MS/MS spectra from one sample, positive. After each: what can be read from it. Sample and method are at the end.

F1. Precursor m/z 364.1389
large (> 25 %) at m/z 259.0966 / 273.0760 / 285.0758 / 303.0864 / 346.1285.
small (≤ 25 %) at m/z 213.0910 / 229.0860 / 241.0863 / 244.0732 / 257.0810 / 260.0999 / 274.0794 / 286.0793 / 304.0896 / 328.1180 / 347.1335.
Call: Likely formula C18H21NO7 ([M+H]+, ion C18H22NO7+). Class: Benzene and substituted derivatives. Elutes at 4.1 min.
Peak formulas, by exact mass: 213.0910 C14H13O2+ | 229.0860 C14H13O3+ | 241.0863 C15H13O3+ | 257.0810 C15H13O4+ | 259.0966 C15H15O4+ | 273.0760 C15H13O5+ (C3H9NO2 lost) | 285.0758 C16H13O5+ (C2H9NO2 lost) | 303.0864 C16H15O6+ (C2H7NO lost) | 328.1180 C18H18NO5+ (2 H2O lost) | 346.1285 C18H20NO6+ (H2O lost)

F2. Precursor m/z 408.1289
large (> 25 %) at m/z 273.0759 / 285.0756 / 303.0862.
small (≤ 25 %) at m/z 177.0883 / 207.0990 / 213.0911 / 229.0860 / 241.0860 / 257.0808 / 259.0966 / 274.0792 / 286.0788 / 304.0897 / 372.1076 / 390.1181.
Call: Likely formula C19H21NO9 ([M+H]+, ion C19H22NO9+). Class: Benzene and substituted derivatives. Elutes at 4.0 min.
Peak formulas, by exact mass: 229.0860 C14H13O3+ | 257.0808 C15H13O4+ | 259.0966 C15H15O4+ | 273.0759 C15H13O5+ | 285.0756 C16H13O5+ | 303.0862 C16H15O6+ | 372.1076 C19H18NO7+ (2 H2O lost) | 390.1181 C19H20NO8+ (H2O lost)
Possible structures for C19H21NO9 [M+H]+ (probability): COc1cc(O)c(Oc2cc(C)cc(O)c2C(=O)NC(CO)C(=O)O)c(CO)c1 (in silico), p=0.20 | not listed, p=0.80

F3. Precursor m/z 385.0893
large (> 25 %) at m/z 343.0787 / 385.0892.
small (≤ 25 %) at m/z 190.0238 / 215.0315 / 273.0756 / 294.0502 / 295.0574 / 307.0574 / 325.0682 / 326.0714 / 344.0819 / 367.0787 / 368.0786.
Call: Likely formula C18H18O8 ([M+Na]+, ion C18H18NaO8+). Elutes at 4.0 min.
Peak formulas, by exact mass: 215.0315 C10H8NaO4+ | 295.0574 C15H12NaO5+ (C3H6O3 lost) | 325.0682 C16H14NaO6+ (C2H4O2 lost) | 343.0787 C16H16NaO7+ (C2H2O lost) | 367.0787 C18H16NaO7+ (H2O lost) | 385.0892 C18H18NaO8+ (precursor)

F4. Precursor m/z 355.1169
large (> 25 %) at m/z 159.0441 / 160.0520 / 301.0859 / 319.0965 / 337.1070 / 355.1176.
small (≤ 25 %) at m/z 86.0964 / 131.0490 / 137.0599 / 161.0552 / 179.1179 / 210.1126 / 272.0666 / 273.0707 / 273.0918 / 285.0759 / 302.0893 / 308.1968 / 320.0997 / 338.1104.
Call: Composition C20H19O6+; not identified further. Elutes at 4.0 min.
Peak formulas, by exact mass: 131.0490 C9H7O+ | 137.0599 C8H9O2+ | 159.0441 C10H7O2+ | 160.0520 C10H8O2+• | 273.0918 C19H13O2+ (CH6O4 lost) | 301.0859 C20H13O3+ (3 H2O lost) | 319.0965 C20H15O4+ (2 H2O lost) | 337.1070 C20H17O5+ (H2O lost) | 355.1176 C20H19O6+ (precursor)

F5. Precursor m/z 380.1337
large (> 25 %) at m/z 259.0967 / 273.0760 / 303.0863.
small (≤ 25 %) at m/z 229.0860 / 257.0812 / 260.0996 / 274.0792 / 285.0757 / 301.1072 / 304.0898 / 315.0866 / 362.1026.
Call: Likely formula C18H18O8 ([M+NH4]+, ion C18H22NO8+). Elutes at 4.0 min.
Peak formulas, by exact mass: 229.0860 C14H13O3+ | 259.0967 C15H15O4+ | 273.0760 C15H13O5+ | 285.0757 C16H13O5+ (C2H9NO3 lost) | 303.0863 C16H15O6+ (C2H7NO2 lost)

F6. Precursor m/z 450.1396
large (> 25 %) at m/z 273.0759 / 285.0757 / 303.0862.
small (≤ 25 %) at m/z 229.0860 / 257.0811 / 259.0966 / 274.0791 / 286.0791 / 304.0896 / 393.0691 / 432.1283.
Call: Composition C21H24NO10+; not identified further. Elutes at 4.1 min.
Peak formulas, by exact mass: 229.0860 C14H13O3+ | 257.0811 C15H13O4+ | 259.0966 C15H15O4+ | 273.0759 C15H13O5+ | 285.0757 C16H13O5+ | 303.0862 C16H15O6+ | 432.1283 C21H22NO9+ (H2O lost)

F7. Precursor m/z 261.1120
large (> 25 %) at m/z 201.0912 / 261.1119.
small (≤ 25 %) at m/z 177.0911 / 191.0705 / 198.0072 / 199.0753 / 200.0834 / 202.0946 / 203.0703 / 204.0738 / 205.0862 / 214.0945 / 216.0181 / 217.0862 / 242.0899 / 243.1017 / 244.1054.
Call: Composition C15H17O4+; not identified further. Elutes at 4.0 min.
Peak formulas, by exact mass: 177.0911 C11H13O2+ (C4H4O2 lost) | 199.0753 C13H11O2+ (C2H6O2 lost) | 201.0912 C13H13O2+ (C2H4O2 lost) | 203.0703 C12H11O3+ (C3H6O lost) | 205.0862 C12H13O3+ (C3H4O lost) | 217.0862 C13H13O3+ (C2H4O lost) | 243.1017 C15H15O3+ (H2O lost) | 261.1119 C15H17O4+ (precursor)

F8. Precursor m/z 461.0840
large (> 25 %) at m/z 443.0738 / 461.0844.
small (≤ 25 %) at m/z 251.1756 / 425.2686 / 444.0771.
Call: Likely formula C23H18O9 ([M+Na]+, ion C23H18NaO9+). Another ion of the same compound would help confirm this. Elutes at 4.1 min.
Peak formulas, by exact mass: 443.0738 C23H16NaO8+ (H2O lost) | 461.0844 C23H18NaO9+ (precursor)

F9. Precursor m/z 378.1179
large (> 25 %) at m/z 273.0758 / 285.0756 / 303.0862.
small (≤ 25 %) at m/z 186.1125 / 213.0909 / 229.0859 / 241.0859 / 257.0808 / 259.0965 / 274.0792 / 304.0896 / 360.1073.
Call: Composition C18H20NO8+; not identified further. Elutes at 4.1 min.
Peak formulas, by exact mass: 229.0859 C14H13O3+ | 257.0808 C15H13O4+ | 259.0965 C15H15O4+ | 273.0758 C15H13O5+ | 285.0756 C16H13O5+ (C2H7NO3 lost) | 303.0862 C16H15O6+ (C2H5NO2 lost) | 360.1073 C18H18NO7+ (H2O lost)

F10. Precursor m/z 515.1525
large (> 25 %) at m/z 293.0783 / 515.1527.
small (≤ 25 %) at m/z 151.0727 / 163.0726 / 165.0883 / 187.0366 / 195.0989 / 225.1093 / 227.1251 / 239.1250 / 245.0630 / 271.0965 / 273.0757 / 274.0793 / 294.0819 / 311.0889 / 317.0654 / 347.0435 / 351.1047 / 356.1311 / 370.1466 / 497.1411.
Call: Likely formula C24H28O11 ([M+Na]+, ion C24H28NaO11+). Elutes at 3.6 min.
Peak formulas, by exact mass: 151.0727 C7H12NaO2+ | 163.0726 C8H12NaO2+ | 165.0883 C8H14NaO2+ | 187.0366 C9H8NaO3+ | 195.0989 C9H16NaO3+ | 225.1093 C10H18NaO4+ | 227.1251 C10H20NaO4+ | 245.0630 C8H14NaO7+ | 271.0965 C16H15O4+ | 273.0757 C15H13O5+ | 293.0783 C16H14NaO4+ | 311.0889 C16H16NaO5+ | 317.0654 C16H13O7+ | 351.1047 C15H20NaO8+ | 497.1411 C24H26NaO10+ (H2O lost) | 515.1527 C24H28NaO11+ (precursor)

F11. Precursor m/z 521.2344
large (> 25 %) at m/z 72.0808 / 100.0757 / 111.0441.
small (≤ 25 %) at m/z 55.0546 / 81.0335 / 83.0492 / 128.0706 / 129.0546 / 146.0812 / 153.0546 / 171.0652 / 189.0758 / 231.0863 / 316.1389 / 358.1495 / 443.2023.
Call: Likely formula C22H36N2O12 ([M+H]+, ion C22H37N2O12+). Class: Carboxylic acids and derivatives. Elutes at 3.9 min.
Peak formulas, by exact mass: 72.0808 C4H10N+ | 83.0492 C5H7O+ | 100.0757 C5H10NO+ | 111.0441 C6H7O2+ | 128.0706 C6H10NO2+ | 129.0546 C6H9O3+ | 153.0546 C8H9O3+ | 189.0758 C8H13O5+ | 231.0863 C10H15O6+ | 316.1389 C14H22NO7+ | 358.1495 C16H24NO8+ | 443.2023 C20H31N2O9+ (C2H6O3 lost)

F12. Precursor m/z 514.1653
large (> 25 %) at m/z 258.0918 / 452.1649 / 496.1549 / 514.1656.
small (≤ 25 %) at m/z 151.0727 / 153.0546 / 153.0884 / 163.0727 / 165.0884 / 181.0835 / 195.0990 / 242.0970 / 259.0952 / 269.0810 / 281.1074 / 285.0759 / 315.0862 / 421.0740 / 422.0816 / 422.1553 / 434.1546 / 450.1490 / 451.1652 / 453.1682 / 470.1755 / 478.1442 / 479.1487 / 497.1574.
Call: C23H22F2N7O5+ fits the precursor and fragments; [M+H]+ of C23H21F2N7O5. Structure not assigned. Elutes at 3.9 min.
Peak formulas, by exact mass: 153.0546 C8H9O3+ | 163.0727 C6H7N6+ | 165.0884 C6H9N6+ | 281.1074 C20H13N2+ | 421.0740 C21H11F2N4O4+ (C2H11N3O lost) | 434.1546 C22H18F2N7O+ (CH4O4 lost) | 450.1490 C22H18F2N7O2+ (CH2O2 + H2O lost) | 452.1649 C22H20F2N7O2+ (CH2O3 lost) | 470.1755 C22H22F2N7O3+ (CO2 lost) | 478.1442 C23H18F2N7O3+ (2 H2O lost) | 496.1549 C23H20F2N7O4+ (H2O lost) | 514.1656 C23H22F2N7O5+ (precursor)

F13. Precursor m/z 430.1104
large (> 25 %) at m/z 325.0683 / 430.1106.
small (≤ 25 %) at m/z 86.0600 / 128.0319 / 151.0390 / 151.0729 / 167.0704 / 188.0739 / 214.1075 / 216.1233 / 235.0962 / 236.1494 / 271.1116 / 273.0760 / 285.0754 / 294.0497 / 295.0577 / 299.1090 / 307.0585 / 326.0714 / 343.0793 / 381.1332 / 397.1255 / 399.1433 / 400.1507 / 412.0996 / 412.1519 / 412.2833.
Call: Likely formula C19H21NO9 ([M+Na]+, ion C19H21NNaO9+). Class: Benzene and substituted derivatives. Another ion of the same compound would help confirm this. Elutes at 4.0 min.
Peak formulas, by exact mass: 86.0600 C4H8NO+ | 128.0319 C3H7NNaO3+ | 151.0390 C8H7O3+ | 151.0729 C7H12NaO2+ | 167.0704 C9H11O3+ | 214.1075 C10H16NO4+ | 235.0962 C13H15O4+ | 273.0760 C15H13O5+ | 285.0754 C16H13O5+ | 294.0497 C15H11NaO5+• | 295.0577 C15H12NaO5+ | 307.0585 C16H12NaO5+ | 325.0683 C16H14NaO6+ | 343.0793 C16H16NaO7+ (C3H5NO2 lost) | 412.0996 C19H19NNaO8+ (H2O lost) | 430.1106 C19H21NNaO9+ (precursor)

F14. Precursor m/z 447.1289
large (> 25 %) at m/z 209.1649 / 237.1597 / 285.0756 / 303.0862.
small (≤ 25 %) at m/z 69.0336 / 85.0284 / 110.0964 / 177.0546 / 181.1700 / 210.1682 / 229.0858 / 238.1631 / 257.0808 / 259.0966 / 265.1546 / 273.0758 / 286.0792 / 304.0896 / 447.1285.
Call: Composition C22H23O10+; not identified further. Elutes at 3.7 min.
Peak formulas, by exact mass: 69.0336 C4H5O+ | 85.0284 C4H5O2+ | 177.0546 C10H9O3+ | 229.0858 C14H13O3+ | 257.0808 C15H13O4+ | 259.0966 C15H15O4+ | 273.0758 C15H13O5+ | 285.0756 C16H13O5+ | 303.0862 C16H15O6+ | 447.1285 C22H23O10+ (precursor)

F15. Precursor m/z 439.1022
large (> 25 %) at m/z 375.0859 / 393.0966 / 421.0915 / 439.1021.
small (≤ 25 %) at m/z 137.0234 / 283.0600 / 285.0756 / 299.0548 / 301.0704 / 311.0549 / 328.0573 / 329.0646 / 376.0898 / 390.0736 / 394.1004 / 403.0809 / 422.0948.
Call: Likely formula C23H18O9 ([M+H]+, ion C23H19O9+). Elutes at 4.1 min.
Peak formulas, by exact mass: 137.0234 C7H5O3+ | 283.0600 C16H11O5+ | 285.0756 C16H13O5+ | 301.0704 C16H13O6+ | 311.0549 C17H11O6+ | 375.0859 C22H15O6+ (CH2O2 + H2O lost) | 393.0966 C22H17O7+ (CH2O2 lost) | 403.0809 C23H15O7+ (2 H2O lost) | 421.0915 C23H17O8+ (H2O lost) | 439.1021 C23H19O9+ (precursor)

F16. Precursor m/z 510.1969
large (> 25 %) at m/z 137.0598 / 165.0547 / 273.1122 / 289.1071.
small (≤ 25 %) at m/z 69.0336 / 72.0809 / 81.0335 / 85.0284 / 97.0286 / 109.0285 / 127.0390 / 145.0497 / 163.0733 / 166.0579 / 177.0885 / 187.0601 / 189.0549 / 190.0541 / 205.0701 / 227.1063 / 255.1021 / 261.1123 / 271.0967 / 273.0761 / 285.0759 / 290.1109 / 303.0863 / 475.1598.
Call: Best ion formula, uncertain: C24H32NO11+. Elutes at 3.6 min.
Peak formulas, by exact mass: 69.0336 C4H5O+ | 81.0335 C5H5O+ | 85.0284 C4H5O2+ | 97.0286 C5H5O2+ | 109.0285 C6H5O2+ | 127.0390 C6H7O3+ | 137.0598 C8H9O2+ | 165.0547 C9H9O3+ | 187.0601 C8H11O5+ | 189.0549 C11H9O3+ | 227.1063 C15H15O2+ | 255.1021 C16H15O3+ | 261.1123 C15H17O4+ | 271.0967 C16H15O4+ | 273.0761 C15H13O5+ | 273.1122 C16H17O4+ | 285.0759 C16H13O5+ | 289.1071 C16H17O5+ | 303.0863 C16H15O6+ | 475.1598 C24H27O10+ (H2O + NH3 lost)

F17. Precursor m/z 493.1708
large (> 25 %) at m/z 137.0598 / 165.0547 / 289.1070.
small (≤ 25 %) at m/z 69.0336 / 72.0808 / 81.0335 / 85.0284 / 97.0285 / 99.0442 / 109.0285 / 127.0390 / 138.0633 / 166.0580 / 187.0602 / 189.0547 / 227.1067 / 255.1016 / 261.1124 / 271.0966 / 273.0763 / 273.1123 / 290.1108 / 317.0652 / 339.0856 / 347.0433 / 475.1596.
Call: Composition C24H29O11+; not identified further. Elutes at 3.6 min.
Peak formulas, by exact mass: 69.0336 C4H5O+ | 81.0335 C5H5O+ | 85.0284 C4H5O2+ | 97.0285 C5H5O2+ | 109.0285 C6H5O2+ | 127.0390 C6H7O3+ | 137.0598 C8H9O2+ | 165.0547 C9H9O3+ | 187.0602 C8H11O5+ | 189.0547 C11H9O3+ | 227.1067 C15H15O2+ | 255.1016 C16H15O3+ | 261.1124 C15H17O4+ | 271.0966 C16H15O4+ | 273.0763 C15H13O5+ | 273.1123 C16H17O4+ | 289.1070 C16H17O5+ | 317.0652 C16H13O7+ | 475.1596 C24H27O10+ (H2O lost)

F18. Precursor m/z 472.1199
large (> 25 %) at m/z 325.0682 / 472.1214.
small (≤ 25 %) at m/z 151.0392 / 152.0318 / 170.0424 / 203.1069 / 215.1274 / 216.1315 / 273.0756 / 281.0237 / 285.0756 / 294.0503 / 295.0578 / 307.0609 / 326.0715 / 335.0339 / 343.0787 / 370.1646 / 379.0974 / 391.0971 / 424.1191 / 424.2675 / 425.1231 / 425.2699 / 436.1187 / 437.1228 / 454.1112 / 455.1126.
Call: Likely formula C21H23NO10 ([M+Na]+, ion C21H23NNaO10+). Elutes at 4.1 min.
Peak formulas, by exact mass: 151.0392 C8H7O3+ | 152.0318 C5H7NNaO3+ | 170.0424 C5H9NNaO4+ | 203.1069 C13H15O2+ | 215.1274 C11H19O4+ | 273.0756 C15H13O5+ | 285.0756 C16H13O5+ | 294.0503 C15H11NaO5+• | 295.0578 C15H12NaO5+ | 307.0609 C18H11O5+ | 325.0682 C16H14NaO6+ | 343.0787 C16H16NaO7+ | 454.1112 C21H21NNaO9+ (H2O lost) | 472.1214 C21H23NNaO10+ (precursor)

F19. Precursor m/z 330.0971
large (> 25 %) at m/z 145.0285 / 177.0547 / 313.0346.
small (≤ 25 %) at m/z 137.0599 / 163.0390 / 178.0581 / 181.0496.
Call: [M+H]+ of C17H15NO6. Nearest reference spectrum N-Feruloyl-5-hydroxyanthranilic acid, COc1cc(C=CC(=O)Nc2ccc(O)cc2C(=O)O)ccc1O; the fit is partial, so an isomer is as likely. Compound class: Cinnamic acids and derivatives. Elutes at 4.0 min.
Peak formulas, by exact mass: 145.0285 C9H5O2+ | 177.0547 C10H9O3+

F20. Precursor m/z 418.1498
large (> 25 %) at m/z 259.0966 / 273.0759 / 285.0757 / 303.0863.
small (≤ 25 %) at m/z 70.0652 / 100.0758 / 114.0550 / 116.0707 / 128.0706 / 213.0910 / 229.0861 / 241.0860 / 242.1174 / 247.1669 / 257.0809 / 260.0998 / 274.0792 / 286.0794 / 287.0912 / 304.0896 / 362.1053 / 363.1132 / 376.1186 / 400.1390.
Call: Likely formula C21H23NO8 ([M+H]+, ion C21H24NO8+). Elutes at 3.8 min.
Peak formulas, by exact mass: 70.0652 C4H8N+ | 100.0758 C5H10NO+ | 114.0550 C5H8NO2+ | 116.0707 C5H10NO2+ | 128.0706 C6H10NO2+ | 229.0861 C14H13O3+ | 242.1174 C15H16NO2+ | 257.0809 C15H13O4+ | 259.0966 C15H15O4+ | 273.0759 C15H13O5+ | 285.0757 C16H13O5+ | 287.0912 C16H15O5+ | 303.0863 C16H15O6+ | 400.1390 C21H22NO7+ (H2O lost)

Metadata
Species: Alternaria
Acquired on: Q Exactive
Preparation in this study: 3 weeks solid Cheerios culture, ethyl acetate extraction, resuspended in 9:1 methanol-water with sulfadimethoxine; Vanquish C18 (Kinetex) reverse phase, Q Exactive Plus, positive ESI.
Extract: ethyl acetate
Time: 3 weeks
Material: fungal culture extract
Method: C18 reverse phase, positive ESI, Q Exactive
Dataset: Chemical and Genetic Fungal Diversity
Accession: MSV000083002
